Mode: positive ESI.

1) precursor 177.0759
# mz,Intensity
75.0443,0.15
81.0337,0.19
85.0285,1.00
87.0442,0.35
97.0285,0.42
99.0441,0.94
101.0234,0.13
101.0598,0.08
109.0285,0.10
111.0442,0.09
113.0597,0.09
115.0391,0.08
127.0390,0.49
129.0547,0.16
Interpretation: Ion formula C7H13O5+; adduct and structure open. Possibly formed in the source. It comes off at 1.0 min.
Peak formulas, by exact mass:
  75.0443: C3H7O2+
  81.0337: C5H5O+ loss of C2H8O4
  85.0285: C4H5O2+ loss of C3H8O3
  87.0442: C4H7O2+ loss of C3H6O3
  97.0285: C5H5O2+ loss of C2H8O3
  99.0441: C5H7O2+ loss of C2H6O3
  101.0234: C4H5O3+ loss of C3H8O2
  101.0598: C5H9O2+ loss of C2H4O3
  109.0285: C6H5O2+ loss of CH8O3
  111.0442: C6H7O2+ loss of CH6O3
  113.0597: C6H9O2+ loss of CH2O2 + H2O
  115.0391: C5H7O3+ loss of C2H6O2
  127.0390: C6H7O3+ loss of CH6O2
  129.0547: C6H9O3+ loss of CH4O2

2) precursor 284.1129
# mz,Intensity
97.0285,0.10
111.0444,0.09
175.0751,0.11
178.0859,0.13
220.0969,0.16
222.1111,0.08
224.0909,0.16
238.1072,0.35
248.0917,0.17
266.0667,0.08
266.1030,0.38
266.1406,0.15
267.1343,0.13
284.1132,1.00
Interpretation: Ion formula C13H18NO6+; adduct and structure open. It comes off at 1.6 min.
Peak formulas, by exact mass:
  97.0285: C5H5O2+
  111.0444: C6H7O2+
  175.0751: C11H11O2+
  178.0859: C10H12NO2+
  220.0969: C12H14NO3+ loss of CH2O2 + H2O
  224.0909: C11H14NO4+ loss of C2H4O2
  238.1072: C12H16NO4+ loss of CH2O2
  248.0917: C13H14NO4+ loss of 2 H2O
  266.1030: C13H16NO5+ loss of H2O
  284.1132: C13H18NO6+ (precursor)
Ranked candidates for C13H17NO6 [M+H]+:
  17% COc1ncc(C)cc1CCC(O)(CC(=O)O)C(=O)O
  83% not listed

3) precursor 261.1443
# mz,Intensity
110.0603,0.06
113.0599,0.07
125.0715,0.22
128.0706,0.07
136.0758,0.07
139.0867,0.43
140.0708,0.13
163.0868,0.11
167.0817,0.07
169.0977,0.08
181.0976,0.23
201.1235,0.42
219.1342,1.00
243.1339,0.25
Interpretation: Ion formula C11H21N2O5+; adduct and structure open. It comes off at 1.3 min.
Peak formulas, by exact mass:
  110.0603: C6H8NO+
  113.0599: C6H9O2+
  125.0715: C6H9N2O+
  128.0706: C6H10NO2+
  136.0758: C8H10NO+
  139.0867: C7H11N2O+
  140.0708: C7H10NO2+
  163.0868: C9H11N2O+ loss of C2H10O4
  167.0817: C8H11N2O2+ loss of C3H10O3
  169.0977: C8H13N2O2+ loss of C3H8O3
  181.0976: C9H13N2O2+ loss of C2H8O3
  201.1235: C9H17N2O3+ loss of C2H4O2
  219.1342: C9H19N2O4+ loss of C2H2O
  243.1339: C11H19N2O4+ loss of H2O

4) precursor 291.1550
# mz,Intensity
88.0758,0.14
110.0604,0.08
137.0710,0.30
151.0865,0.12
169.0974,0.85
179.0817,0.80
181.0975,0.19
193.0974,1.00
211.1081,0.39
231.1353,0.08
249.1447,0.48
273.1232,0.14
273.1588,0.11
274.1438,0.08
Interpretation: C12H23N2O6+; most likely C12H22N2O6 as [M+H]+. No structure assigned. It comes off at 1.2 min.
Peak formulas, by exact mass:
  88.0758: C4H10NO+
  110.0604: C6H8NO+
  137.0710: C7H9N2O+
  151.0865: C8H11N2O+
  169.0974: C8H13N2O2+
  179.0817: C9H11N2O2+
  181.0975: C9H13N2O2+
  193.0974: C10H13N2O2+ loss of C2H10O4
  211.1081: C10H15N2O3+ loss of C2H8O3
  249.1447: C10H21N2O5+ loss of C2H2O

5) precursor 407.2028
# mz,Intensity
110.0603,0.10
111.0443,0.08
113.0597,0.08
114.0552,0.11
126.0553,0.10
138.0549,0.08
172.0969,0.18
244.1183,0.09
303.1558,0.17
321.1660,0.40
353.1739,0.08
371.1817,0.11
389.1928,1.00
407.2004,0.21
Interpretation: C17H31N2O9+ fits the precursor and fragments; [M+H]+ of C17H30N2O9. Structure not assigned. It comes off at 0.9 min.
Peak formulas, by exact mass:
  110.0603: C6H8NO+
  111.0443: C6H7O2+
  113.0597: C6H9O2+
  114.0552: C5H8NO2+
  126.0553: C6H8NO2+
  138.0549: C7H8NO2+
  172.0969: C8H14NO3+
  244.1183: C11H18NO5+
  303.1558: C13H23N2O6+
  321.1660: C13H25N2O7+ loss of C4H6O2
  371.1817: C17H27N2O7+ loss of 2 H2O
  389.1928: C17H29N2O8+ loss of H2O
  407.2004: C17H31N2O9+ (precursor)

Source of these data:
Source given for the study: environmental samples
MS platform: Q Exactive
Study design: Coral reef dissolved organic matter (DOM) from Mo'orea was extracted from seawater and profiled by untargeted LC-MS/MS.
Method: Q Exactive LC-MS/MS, PPL extract
Setting: coral reef, Mo'orea
Material: seawater DOM (PPL extract)
Data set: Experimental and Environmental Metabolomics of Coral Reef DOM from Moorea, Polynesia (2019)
